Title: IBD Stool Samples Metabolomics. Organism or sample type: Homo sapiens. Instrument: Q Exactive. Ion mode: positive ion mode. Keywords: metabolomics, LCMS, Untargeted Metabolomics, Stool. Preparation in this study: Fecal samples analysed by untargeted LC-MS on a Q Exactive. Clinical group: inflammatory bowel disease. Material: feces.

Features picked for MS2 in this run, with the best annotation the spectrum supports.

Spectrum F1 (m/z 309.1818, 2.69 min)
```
m/z 309.181 (I 11) precursor
m/z 146.118 (I 25) C7H16NO2+ (C9H9NO2 lost)
m/z 137.080 (I 8)
m/z 136.076 (I 100) C8H10NO+ (C8H15NO3 lost)
m/z 119.050 (I 5) C8H7O+ (C8H18N2O3 lost)
m/z 86.097 (I 17) C5H12N+
```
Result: Level 3: related to the [M+H]+ ion of H-Tyr-Leu-OH, CC(C)CC(NC(=O)C(N)Cc1ccc(O)cc1)C(=O)O, with +CH2 (+14.0157 Da). 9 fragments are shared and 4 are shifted. That gives C16H24N2O4 ([M+H]+). Suggests one more CH2 (methylated form or homolog). Treat the relationship as a lead only.

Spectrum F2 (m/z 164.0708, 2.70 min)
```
m/z 164.071 (I 27) precursor
m/z 147.044 (I 6) C9H7O2+ (NH3 lost)
m/z 137.079 (I 6)
m/z 136.076 (I 100) C8H10NO+ (CO lost)
m/z 120.081 (I 28) C8H10N+ (CO2 lost)
m/z 119.086 (I 6)
m/z 89.060 (I 14)
m/z 57.070 (I 14)
m/z 55.055 (I 5) C4H7+ (C5H3NO2 lost)
```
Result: The ion is C9H10NO2+. (p = 0.95)

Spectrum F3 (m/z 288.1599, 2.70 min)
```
m/z 200.079 (I 13)
m/z 199.076 (I 83) C13H11O2+ (C4H11NO lost)
m/z 181.065 (I 8)
m/z 95.086 (I 4) C7H11+ (C10H11NO3 lost)
m/z 91.095 (I 5)
m/z 90.091 (I 100) C4H12NO+ (C13H10O2 lost)
m/z 72.081 (I 8) C4H10N+
```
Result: Likely formula C17H21NO3 ([M+H]+, ion C17H22NO3+). Class: Benzene and substituted derivatives. (p = 0.94)

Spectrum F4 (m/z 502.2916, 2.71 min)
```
m/z 502.292 (I 28) precursor
m/z 236.128 (I 100) C13H18NO3+
m/z 225.135 (I 54)
m/z 213.135 (I 18)
m/z 162.103 (I 18) C9H12N3+
m/z 137.060 (I 21) C8H9O2+
m/z 110.072 (I 95) C5H8N3+
m/z 86.097 (I 47) C5H12N+
m/z 72.081 (I 55) C4H10N+
m/z 70.065 (I 34) C4H8N+
```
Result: Likely formula C27H39N3O6 ([M+H]+, ion C27H40N3O6+). (p = 0.92).
Ranked candidates for C27H39N3O6 [M+H]+: 0.07 COc1cc(CCC(=O)NCCCCNCCCNC(=O)CCc2ccc(O)c(OC)c2)ccc1O (in silico) | 0.03 COc1cc(CCC(=O)NCCCN(CCCCN)C(=O)CCc2ccc(O)c(OC)c2)ccc1O (in silico) | 0.90 none of these

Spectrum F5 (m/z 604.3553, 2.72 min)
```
m/z 177.112 (I 9) C8H17O4+
m/z 155.071 (I 18) C8H11O3+
m/z 133.086 (I 48) C6H13O3+
m/z 111.044 (I 16) C6H7O2+
m/z 99.044 (I 29) C5H7O2+
m/z 89.060 (I 100) C4H9O2+
m/z 87.044 (I 37) C4H7O2+
m/z 86.097 (I 7)
m/z 83.049 (I 7) C5H7O+
m/z 69.034 (I 12) C4H5O+
```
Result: Likely formula C26H50O14 ([M+NH4]+, ion C26H54NO14+). (p = 0.95)

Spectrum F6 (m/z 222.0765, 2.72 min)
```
m/z 222.076 (I 4) precursor
m/z 190.050 (I 10) C10H8NO3+ (CH4O lost)
m/z 163.058 (I 11)
m/z 162.055 (I 100) C9H8NO2+ (C2H4O2 lost)
```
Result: Likely formula C11H11NO4 ([M+H]+, ion C11H12NO4+). (p = 0.96).
Ranked candidates for C11H11NO4 [M+H]+: 0.12 Methyl 5-hydroxyoxindole-3-acetate, COC(=O)CC1C(=O)Nc2ccc(O)cc21 | 0.88 none of these

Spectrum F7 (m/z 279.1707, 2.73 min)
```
m/z 279.170 (I 5) precursor
m/z 236.111 (I 7)
m/z 235.108 (I 100) C12H15N2O3+ (C3H8 lost)
m/z 217.097 (I 19) C12H13N2O2+ (C3H10O lost)
m/z 191.082 (I 9) C10H11N2O2+ (C5H12O lost)
m/z 180.102 (I 14) C10H14NO2+ (C5H9NO lost)
m/z 132.102 (I 20) C6H14NO2+ (C9H9NO lost)
m/z 121.084 (I 6)
m/z 120.081 (I 84) C8H10N+ (C7H13NO3 lost)
m/z 72.081 (I 24) C4H10N+
```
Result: The ion is C15H23N2O3+. Class: Carboxylic acids and derivatives. (p = 1.00)

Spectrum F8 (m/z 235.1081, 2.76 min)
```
m/z 235.108 (I 100) precursor
m/z 218.101 (I 9)
m/z 217.097 (I 70) C12H13N2O2+ (H2O lost)
m/z 192.085 (I 6)
m/z 191.082 (I 49) C10H11N2O2+ (C2H4O lost)
m/z 189.103 (I 12) C11H13N2O+ (CH2O2 lost)
m/z 173.071 (I 3) C10H9N2O+ (C2H6O2 lost)
m/z 161.107 (I 3) C10H13N2+ (C2H2O3 lost)
m/z 147.092 (I 11) C9H11N2+ (C3H4O3 lost)
```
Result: The ion is C12H15N2O3+. (p = 1.00)

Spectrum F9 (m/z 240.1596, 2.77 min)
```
m/z 240.160 (I 67) precursor
m/z 223.060 (I 7)
m/z 164.107 (I 5)
m/z 125.096 (I 13) C8H13O+ (C5H9NO2 lost)
m/z 116.071 (I 100) C5H10NO2+ (C8H12O lost)
m/z 105.070 (I 5)
m/z 97.101 (I 19) C7H13+ (C6H9NO3 lost)
m/z 83.086 (I 6) C6H11+ (C7H11NO3 lost)
m/z 70.065 (I 36) C4H8N+ (C9H14O3 lost)
m/z 55.055 (I 5) C4H7+ (C9H15NO3 lost)
```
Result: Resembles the [M+H-H2O]+ spectrum of 3-hydroxylauroyl proline (CCCCCCCCCC(O)CC(=O)N1CCCC1C(=O)O, m/z 296.2220); the precursor differs by -C4H8. (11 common, 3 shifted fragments) Ion formula C13H22NO3+. Treat the relationship as a lead only.

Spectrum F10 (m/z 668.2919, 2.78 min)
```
m/z 425.196 (I 33) C25H29O6+
m/z 375.180 (I 23) C21H27O6+
m/z 187.076 (I 11) C12H11O2+
m/z 161.060 (I 100) C10H9O2+
m/z 133.065 (I 12) C9H9O+
m/z 105.070 (I 13) C8H9+
m/z 97.029 (I 14) C5H5O2+
m/z 95.049 (I 21) C6H7O+
m/z 95.013 (I 19) C5H3O2+
m/z 85.029 (I 12) C4H5O2+
```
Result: Likely formula C32H42O14 ([M+NH4]+, ion C32H46NO14+). (p = 0.99).
Ranked candidates for C32H42O14 [M+NH4]+: 0.47 CC1(C)OC2CC(=O)OCC23C1CC(=O)C1(C)C3CCC(C)(C(OC2OC(CO)C(O)C(O)C2O)c2ccoc2)C12OC2C(=O)O | 0.08 Ichangin 4-glucoside, CC(C)(O)C1CC(=O)C2(C)C(CCC3(C)C(c4ccoc4)OC(=O)C4OC432)C12COC(=O)CC2OC1OC(CO)C(O)C(O)C1O | 0.03 CC(C)(OC1OC(CO)C(O)C(O)C1O)C1CC(=O)C2(C)C(CCC3(C)C(c4ccoc4)OC(=O)C4OC432)C12COC(=O)CC2O | 0.42 none of these

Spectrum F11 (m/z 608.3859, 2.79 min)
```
m/z 177.112 (I 10) C8H17O4+
m/z 133.086 (I 53) C6H13O3+
m/z 89.060 (I 100) C4H9O2+
m/z 87.044 (I 13) C4H7O2+
m/z 86.097 (I 7)
```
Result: The ion is C26H58NO14+. Class: Organooxygen compounds. (p = 0.99)

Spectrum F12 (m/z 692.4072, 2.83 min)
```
m/z 177.112 (I 10) C8H17O4+
m/z 155.070 (I 11) C8H11O3+
m/z 133.086 (I 53) C6H13O3+
m/z 111.044 (I 15) C6H7O2+
m/z 99.044 (I 32) C5H7O2+
m/z 89.060 (I 100) C4H9O2+
m/z 87.044 (I 36) C4H7O2+
m/z 86.097 (I 10)
m/z 70.066 (I 8)
m/z 69.034 (I 14) C4H5O+
```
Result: Likely formula C30H58O16 ([M+NH4]+, ion C30H62NO16+). (p = 0.95)

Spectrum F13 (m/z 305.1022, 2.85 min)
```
m/z 182.082 (I 16)
m/z 181.106 (I 19)
m/z 180.102 (I 16)
m/z 179.071 (I 12) C10H11O3+ (C6H6O3 lost)
m/z 164.071 (I 54)
m/z 152.071 (I 10)
m/z 147.044 (I 12) C9H7O2+ (C7H10O4 lost)
m/z 139.039 (I 100) C7H7O3+ (C9H10O3 lost)
m/z 138.092 (I 16)
m/z 137.060 (I 69) C8H9O2+ (C8H8O4 lost)
```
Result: Likely formula C16H16O6 ([M+H]+, ion C16H17O6+). Class: Flavonoids. (p = 0.94).
Ranked candidates for C16H16O6 [M+H]+: 0.34 Symplocosidin, COc1cc(C2Oc3cc(O)cc(O)c3CC2O)ccc1O | 0.15 Meciadanol, COC1Cc2c(O)cc(O)cc2OC1c1ccc(O)c(O)c1 | 0.08 4'-O-Methylcatechin, COc1ccc(C2Oc3cc(O)cc(O)c3CC2O)cc1O | 0.07 COc1cc(O)cc(C2Oc3cc(O)cc(O)c3CC2O)c1 | 0.05 Cc1c(C2Oc3cc(O)cc(O)c3CC2O)ccc(O)c1O | 0.31 none of these

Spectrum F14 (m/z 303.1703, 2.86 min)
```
m/z 303.171 (I 5) precursor
m/z 258.170 (I 5)
m/z 181.106 (I 12)
m/z 180.102 (I 100) C10H14NO2+ (C7H9NO lost)
m/z 139.039 (I 24) C7H7O3+ (C10H16N2 lost)
m/z 137.060 (I 16) C8H9O2+ (C9H14N2O lost)
m/z 124.076 (I 23) C7H10NO+ (C10H13NO2 lost)
m/z 116.071 (I 7) C5H10NO2+ (C12H13NO lost)
m/z 84.081 (I 8) C5H10N+
```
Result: Ion formula probably C17H23N2O3+. (p = 0.53)

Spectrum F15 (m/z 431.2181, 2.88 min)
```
m/z 431.218 (I 35) precursor
m/z 267.170 (I 56) C14H23N2O3+ (C9H8O3 lost)
m/z 253.155 (I 57) C13H21N2O3+ (C10H10O3 lost)
m/z 250.144 (I 76) C14H20NO3+ (C9H11NO3 lost)
m/z 236.128 (I 100) C13H18NO3+ (C10H13NO3 lost)
m/z 165.055 (I 17) C9H9O3+
m/z 137.060 (I 39) C8H9O2+
m/z 123.044 (I 19) C7H7O2+
m/z 86.097 (I 19) C5H12N+
m/z 72.081 (I 86) C4H10N+
```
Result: Likely formula C23H30N2O6 ([M+H]+, ion C23H31N2O6+). Class: Phenols. (p = 0.98).
Ranked candidates for C23H30N2O6 [M+H]+: 0.20 COc1cc(CCC(=O)NCCCCNC(=O)CCc2ccc(O)c(O)c2)ccc1O (in silico) | 0.03 COc1ccc(CCC(=O)NCCCCNC(=O)CCc2ccc(O)c(O)c2)cc1O (in silico) | 0.77 none of these

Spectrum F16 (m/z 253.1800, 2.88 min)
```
m/z 253.180 (I 27) precursor
m/z 236.173 (I 19)
m/z 235.169 (I 100) C15H23O2+ (H2O lost)
m/z 217.159 (I 13) C15H21O+ (2 H2O lost)
m/z 178.131 (I 12)
m/z 177.128 (I 83) C12H17O+ (C3H8O2 lost)
m/z 165.091 (I 13) C10H13O2+ (C5H12O lost)
m/z 119.086 (I 10) C9H11+ (C6H14O3 lost)
m/z 111.081 (I 20) C7H11O+ (C8H14O2 lost)
m/z 81.070 (I 17) C6H9+ (C9H16O3 lost)
```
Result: Likely formula C15H24O3 ([M+H]+, ion C15H25O3+). (p = 0.98)

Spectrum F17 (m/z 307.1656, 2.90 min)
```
m/z 182.082 (I 29) C9H12NO3+ (C7H11NO lost)
m/z 166.086 (I 13) C9H12NO2+ (C7H11NO2 lost)
m/z 165.074 (I 9)
m/z 164.071 (I 100) C9H10NO2+ (C7H13NO2 lost)
m/z 152.071 (I 15) C8H10NO2+ (C8H13NO2 lost)
m/z 138.092 (I 29) C8H12NO+ (C8H11NO3 lost)
m/z 136.076 (I 11) C8H10NO+ (C8H13NO3 lost)
m/z 124.076 (I 21) C7H10NO+ (C9H13NO3 lost)
m/z 123.044 (I 22) C7H7O2+ (C9H16N2O2 lost)
m/z 100.076 (I 17) C5H10NO+
```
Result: Ion formula probably C16H23N2O4+. (p = 0.77)

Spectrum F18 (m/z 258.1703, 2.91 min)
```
m/z 258.170 (I 21) precursor
m/z 240.160 (I 17) C13H22NO3+ (H2O lost)
m/z 183.081 (I 5)
m/z 146.118 (I 9)
m/z 125.096 (I 5) C8H13O+ (C5H11NO3 lost)
m/z 117.074 (I 5)
m/z 116.071 (I 100) C5H10NO2+ (C8H14O2 lost)
m/z 97.101 (I 10) C7H13+ (C6H11NO4 lost)
m/z 86.097 (I 23)
m/z 70.065 (I 42) C4H8N+ (C9H16O4 lost)
```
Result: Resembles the [M+H]+ spectrum of 3-hydroxylauroyl proline (CCCCCCCCCC(O)CC(=O)N1CCCC1C(=O)O, m/z 314.2326); the precursor differs by -C4H8. (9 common, 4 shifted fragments) That gives C13H23NO4 ([M+H]+). Most simply C4H8 fewer (shorter chain), position undetermined. Treat the relationship as a lead only.

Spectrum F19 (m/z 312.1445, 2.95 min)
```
m/z 312.144 (I 17) precursor
m/z 294.134 (I 20) C15H20NO5+ (H2O lost)
m/z 276.123 (I 11) C15H18NO4+ (2 H2O lost)
m/z 234.113 (I 16) C13H16NO3+ (C2H6O3 lost)
m/z 188.071 (I 6)
m/z 166.086 (I 32) C9H12NO2+ (C6H10O4 lost)
m/z 154.086 (I 11) C8H12NO2+ (C7H10O4 lost)
m/z 138.092 (I 16) C8H12NO+ (C7H10O5 lost)
m/z 125.079 (I 8)
m/z 124.076 (I 100) C7H10NO+ (C8H12O5 lost)
```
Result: The ion is C15H22NO6+. (p = 0.99)

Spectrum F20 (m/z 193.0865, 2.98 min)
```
m/z 175.076 (I 10) C11H11O2+ (H2O lost)
m/z 147.081 (I 12) C10H11O+ (CH2O2 lost)
m/z 135.117 (I 26)
m/z 135.044 (I 7) C8H7O2+ (C3H6O lost)
m/z 134.068 (I 12)
m/z 133.102 (I 7)
m/z 133.065 (I 100) C9H9O+ (C2H4O2 lost)
m/z 119.049 (I 6) C8H7O+ (C3H6O2 lost)
m/z 107.049 (I 15) C7H7O+ (C4H6O2 lost)
m/z 105.070 (I 7) C8H9+ (C3H4O3 lost)
```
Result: The ion is C11H13O3+. (p = 1.00)

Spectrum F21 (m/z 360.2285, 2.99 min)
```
m/z 360.228 (I 27) precursor
m/z 236.148 (I 13)
m/z 235.144 (I 100) C13H19N2O2+ (C7H11NO lost)
m/z 218.118 (I 52) C13H16NO2+ (C7H14N2O lost)
m/z 217.134 (I 10) C13H17N2O+ (C7H13NO2 lost)
m/z 207.121 (I 11)
m/z 206.118 (I 86) C12H16NO2+ (C8H14N2O lost)
m/z 166.086 (I 20) C9H12NO2+ (C11H18N2O lost)
m/z 133.065 (I 32) C9H9O+
m/z 70.065 (I 13) C4H8N+
```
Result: Ion formula probably C20H30N3O3+. (p = 0.73)

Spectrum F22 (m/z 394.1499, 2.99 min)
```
m/z 359.113 (I 39) C19H19O7+ (H2O + NH3 lost)
m/z 341.102 (I 85) C19H17O6+ (2 H2O + NH3 lost)
m/z 313.107 (I 93) C18H17O5+ (CH7NO3 lost)
m/z 303.171 (I 45)
m/z 271.120 (I 50) C16H17NO3+•
m/z 271.097 (I 29) C16H15O4+ (C3H9NO4 lost)
m/z 219.065 (I 38) C12H11O4+ (C7H13NO4 lost)
m/z 191.071 (I 20) C11H11O3+
m/z 180.102 (I 100) C10H14NO2+
m/z 123.044 (I 31) C7H7O2+
```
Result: The ion is C19H24NO8+. (p = 0.93)

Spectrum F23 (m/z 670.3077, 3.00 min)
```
m/z 187.076 (I 35) C12H11O2+
m/z 161.060 (I 100) C10H9O2+
m/z 159.081 (I 25) C11H11O+
m/z 95.049 (I 46) C6H7O+
m/z 95.013 (I 31) C5H3O2+
m/z 86.097 (I 31)
m/z 84.081 (I 23)
m/z 81.034 (I 22) C5H5O+
m/z 72.081 (I 21)
m/z 70.065 (I 30)
```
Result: The ion is C32H48NO14+. (p = 1.00)

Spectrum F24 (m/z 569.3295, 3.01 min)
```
m/z 340.169 (I 16)
m/z 339.167 (I 100) C15H23N4O5+
m/z 211.108 (I 22) C10H15N2O3+
m/z 183.113 (I 35) C9H15N2O2+
m/z 120.081 (I 19) C8H10N+
m/z 101.071 (I 91) C4H9N2O+
m/z 86.097 (I 59) C5H12N+
m/z 84.045 (I 40) C4H6NO+
m/z 72.081 (I 25) C4H10N+
m/z 70.065 (I 21) C4H8N+
```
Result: Likely formula C26H44N6O8 ([M+H]+, ion C26H45N6O8+). Class: Polypeptides. (p = 0.93).
Ranked candidates for C26H44N6O8 [M+H]+: 0.06 CCC(C)C(NC(=O)C(CCC(N)=O)NC(=O)C(NC(=O)C1CCC(=O)N1)C(C)C)C(=O)NC(C(=O)O)C(C)C (in silico) | 0.05 CC(C)CC(NC(=O)C(CCC(N)=O)NC(=O)C(NC(=O)C1CCC(=O)N1)C(C)C)C(=O)NC(C(=O)O)C(C)C (in silico) | 0.89 none of these

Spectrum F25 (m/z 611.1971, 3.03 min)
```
m/z 304.090 (I 16)
m/z 303.087 (I 100) C16H15O6+
m/z 263.055 (I 9) C13H11O6+
m/z 195.029 (I 13) C9H7O5+
m/z 177.055 (I 25) C10H9O3+
m/z 171.029 (I 12) C7H7O5+
m/z 153.018 (I 17) C7H5O4+
m/z 129.055 (I 12) C6H9O3+
m/z 85.029 (I 46) C4H5O2+
m/z 71.049 (I 42) C4H7O+
```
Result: Neutral formula C28H34O15 ([M+H]+); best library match Hesperidin, SMILES COc1ccc(C2CC(=O)c3c(O)cc(OC4OC(COC5OC(C)C(O)C(O)C5O)C(O)C(O)C4O)cc3O2)cc1O. Ambiguous: Neohesperidin (COc1ccc(C2CC(=O)c3c(O)cc(OC4OC(CO)C(O)C(O)C4OC4OC(C)C(O)C(O)C4O)cc3O2)cc1O) fits too. Belongs to Phenylpropanoids and polyketides / Flavonoids.

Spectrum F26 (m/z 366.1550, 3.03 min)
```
m/z 167.070 (I 7) C9H11O3+ (C9H13NO4 lost)
m/z 150.063 (I 8)
m/z 149.060 (I 100) C9H9O2+
m/z 131.049 (I 4) C9H7O+
m/z 124.048 (I 8)
m/z 123.044 (I 89) C7H7O2+
m/z 121.065 (I 50) C8H9O+
```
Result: Likely formula C18H20O7 ([M+NH4]+, ion C18H24NO7+). (p = 0.92)

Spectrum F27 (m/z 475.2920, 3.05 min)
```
m/z 248.066 (I 6)
m/z 230.158 (I 11)
m/z 229.155 (I 100) C11H21N2O3+
m/z 219.149 (I 10) C13H19N2O+
m/z 120.081 (I 23) C8H10N+
m/z 72.081 (I 14) C4H10N+
m/z 70.065 (I 79) C4H8N+
```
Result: The ion is C25H39N4O5+. Class: Polypeptides. (p = 1.00)

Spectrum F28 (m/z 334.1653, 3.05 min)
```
m/z 282.121 (I 20)
m/z 281.117 (I 100) C18H17O3+ (2 H2O + NH3 lost)
m/z 263.107 (I 17) C18H15O2+ (H9NO3 lost)
m/z 205.086 (I 13) C12H13O3+ (C6H11NO2 lost)
m/z 187.076 (I 25) C12H11O2+ (C6H13NO3 lost)
m/z 161.060 (I 6) C10H9O2+ (C8H15NO3 lost)
m/z 145.065 (I 8) C10H9O+ (C8H15NO4 lost)
m/z 134.069 (I 6)
m/z 133.065 (I 62) C9H9O+
m/z 107.049 (I 30) C7H7O+
```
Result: Likely formula C18H20O5 ([M+NH4]+, ion C18H24NO5+). (p = 0.97)

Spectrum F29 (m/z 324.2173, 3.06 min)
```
m/z 175.112 (I 29) C12H15O+ (C6H15NO3 lost)
m/z 160.076 (I 92)
m/z 151.112 (I 32) C10H15O+ (C8H15NO3 lost)
m/z 147.117 (I 39) C11H15+ (C7H15NO4 lost)
m/z 133.102 (I 95) C10H13+ (C8H17NO4 lost)
m/z 132.102 (I 57) C6H14NO2+ (C12H16O2 lost)
m/z 131.086 (I 27) C10H11+ (C8H19NO4 lost)
m/z 105.070 (I 35) C8H9+
m/z 91.054 (I 26) C7H7+
m/z 86.097 (I 100) C5H12N+
```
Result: Level 3: C18H29NO4 | [M+H]+ | JA-L-Ile or isomer | C(=CCC1C(=O)CCC1CC(=O)NC(C(=O)O)C(C)CC)CC. Belongs to Carboxylic acids and derivatives.

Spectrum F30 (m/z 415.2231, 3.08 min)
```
m/z 415.222 (I 27) precursor
m/z 267.170 (I 50) C14H23N2O3+ (C9H8O2 lost)
m/z 250.144 (I 78) C14H20NO3+ (C9H11NO2 lost)
m/z 237.160 (I 58) C13H21N2O2+ (C10H10O3 lost)
m/z 220.133 (I 100) C13H18NO2+ (C10H13NO3 lost)
m/z 137.060 (I 37) C8H9O2+
m/z 124.076 (I 23) C7H10NO+
m/z 107.049 (I 26) C7H7O+
m/z 86.097 (I 73) C5H12N+
m/z 72.081 (I 88) C4H10N+
```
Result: Likely formula C23H30N2O5 ([M+H]+, ion C23H31N2O5+). Class: Phenols. (p = 0.96).
Ranked candidates for C23H30N2O5 [M+H]+: 0.21 COc1cc(CCC(=O)NCCCCNC(=O)CCc2ccc(O)cc2)ccc1O (in silico) | 0.79 none of these

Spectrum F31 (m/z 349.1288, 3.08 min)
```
m/z 313.107 (I 9) C18H17O5+ (2 H2O lost)
m/z 285.112 (I 16) C17H17O4+ (CH2O2 + H2O lost)
m/z 211.061 (I 8) C10H11O5+ (C8H10O2 lost)
m/z 193.050 (I 38) C10H9O4+ (C8H12O3 lost)
m/z 181.050 (I 19) C9H9O4+ (C9H12O3 lost)
m/z 165.055 (I 16) C9H9O3+ (C9H12O4 lost)
m/z 139.039 (I 18) C7H7O3+
m/z 134.068 (I 9)
m/z 133.065 (I 100) C9H9O+
m/z 105.070 (I 9) C8H9+
```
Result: The ion is C18H21O7+. (p = 0.99)

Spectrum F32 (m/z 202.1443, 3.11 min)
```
m/z 156.138 (I 11) C9H18NO+ (CH2O2 lost)
m/z 132.102 (I 38) C6H14NO2+ (C4H6O lost)
m/z 118.086 (I 6) C5H12NO2+ (C5H8O lost)
m/z 87.100 (I 6)
m/z 86.097 (I 100) C5H12N+ (C5H8O3 lost)
m/z 72.081 (I 10) C4H10N+ (C6H10O3 lost)
m/z 71.049 (I 9) C4H7O+ (C6H13NO2 lost)
```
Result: Likely formula C10H19NO3 ([M+H]+, ion C10H20NO3+). Class: Carboxylic acids and derivatives. (p = 0.99)

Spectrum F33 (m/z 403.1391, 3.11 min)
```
m/z 289.107 (I 17) C16H17O5+ (C5H6O3 lost)
m/z 272.100 (I 10)
m/z 271.097 (I 55) C16H15O4+ (C5H8O4 lost)
m/z 265.071 (I 25) C13H13O6+ (C8H10O2 lost)
m/z 247.060 (I 8) C13H11O5+ (C8H12O3 lost)
m/z 151.039 (I 54) C8H7O3+
m/z 139.039 (I 33) C7H7O3+
m/z 134.068 (I 10)
m/z 133.065 (I 100) C9H9O+
m/z 127.039 (I 31) C6H7O3+
```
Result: Ion formula probably C21H23O8+. (p = 0.66)

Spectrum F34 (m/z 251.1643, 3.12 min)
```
m/z 251.164 (I 81) precursor
m/z 233.154 (I 96) C15H21O2+ (H2O lost)
m/z 215.143 (I 76) C15H19O+ (2 H2O lost)
m/z 205.159 (I 37) C14H21O+ (CH2O2 lost)
m/z 191.143 (I 76) C13H19O+ (C2H4O2 lost)
m/z 189.128 (I 58) C13H17O+ (C2H6O2 lost)
m/z 173.096 (I 43) C12H13O+ (C3H10O2 lost)
m/z 149.096 (I 69) C10H13O+ (C5H10O2 lost)
m/z 135.081 (I 100) C9H11O+ (C6H12O2 lost)
m/z 121.101 (I 38) C9H13+ (C6H10O3 lost)
```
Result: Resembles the [M+H-H2O]+ spectrum of 5-hydroxyculmorin (CC1(C)C(O)CCC2(C)C3C(O)CC2(C)C(O)C31, m/z 237.1849); the precursor differs by +O -H2. (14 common, 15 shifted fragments) That gives C15H23O3+. Probably CH2 oxidized to a carbonyl; the site is not known. The scaffold is a hypothesis.

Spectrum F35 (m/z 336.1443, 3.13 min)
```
m/z 302.111 (I 23)
m/z 301.107 (I 100) C17H17O5+ (H2O + NH3 lost)
m/z 192.074 (I 9)
m/z 191.071 (I 81) C11H11O3+ (C6H11NO3 lost)
m/z 182.082 (I 48) C9H12NO3+ (C8H10O3 lost)
m/z 164.071 (I 48) C9H10NO2+ (C8H12O4 lost)
m/z 137.060 (I 18) C8H9O2+ (C9H13NO4 lost)
m/z 135.117 (I 7) C10H15+
m/z 133.101 (I 8) C10H13+
m/z 124.076 (I 12)
```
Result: The ion is C17H22NO6+. (p = 0.98)

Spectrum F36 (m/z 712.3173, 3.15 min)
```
m/z 231.066 (I 16) C13H11O4+
m/z 215.107 (I 16) C14H15O2+
m/z 205.050 (I 19) C11H9O4+
m/z 187.076 (I 25) C12H11O2+
m/z 161.060 (I 100) C10H9O2+
m/z 133.065 (I 63) C9H9O+
m/z 105.070 (I 16) C8H9+
m/z 97.028 (I 16) C5H5O2+
m/z 95.049 (I 32) C6H7O+
m/z 95.013 (I 28) C5H3O2+
```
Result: Likely formula C34H46O15 ([M+NH4]+, ion C34H50NO15+). (p = 0.95).
Ranked candidates for C34H46O15 [M+NH4]+: 0.11 Nomilin glucoside, CC(=O)OC1CC(=O)OC(C)(C)C2CC(=O)C3(C)C(CCC(C)(C(OC4OC(CO)C(O)C(O)C4O)c4ccoc4)C34OC4C(=O)O)C12C | 0.89 none of these

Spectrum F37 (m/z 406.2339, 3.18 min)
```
m/z 282.134 (I 19) C14H20NO5+ (C7H12N2 lost)
m/z 264.123 (I 9) C14H18NO4+ (C7H14N2O lost)
m/z 241.155 (I 22) C12H21N2O3+ (C9H11NO2 lost)
m/z 233.027 (I 8)
m/z 214.164 (I 12)
m/z 213.160 (I 100) C11H21N2O2+ (C10H11NO3 lost)
m/z 169.134 (I 40) C9H17N2O+
m/z 133.065 (I 9) C9H9O+
m/z 112.112 (I 23) C7H14N+
m/z 86.097 (I 33) C5H12N+
```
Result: Likely formula C21H31N3O5 ([M+H]+, ion C21H32N3O5+). (p = 0.92)

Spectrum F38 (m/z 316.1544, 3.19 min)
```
m/z 316.155 (I 37) precursor
m/z 299.140 (I 17)
m/z 271.144 (I 32)
m/z 194.082 (I 59) C10H12NO3+ (C8H10O lost)
m/z 166.087 (I 85) C9H12NO2+ (C9H10O2 lost)
m/z 152.107 (I 70) C9H14NO+ (C9H8O3 lost)
m/z 148.076 (I 99) C9H10NO+ (C9H12O3 lost)
m/z 133.065 (I 12) C9H9O+ (C9H13NO3 lost)
m/z 123.044 (I 27) C7H7O2+ (C11H15NO2 lost)
m/z 121.065 (I 100) C8H9O+ (C10H13NO3 lost)
```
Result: The ion is C18H22NO4+. (p = 1.00).
Ranked candidates for C18H21NO4 [M+H]+: 0.14 CN(CCc1ccc(O)cc1)C(=O)CCc1ccc(O)c(O)c1 (in silico) | 0.86 none of these
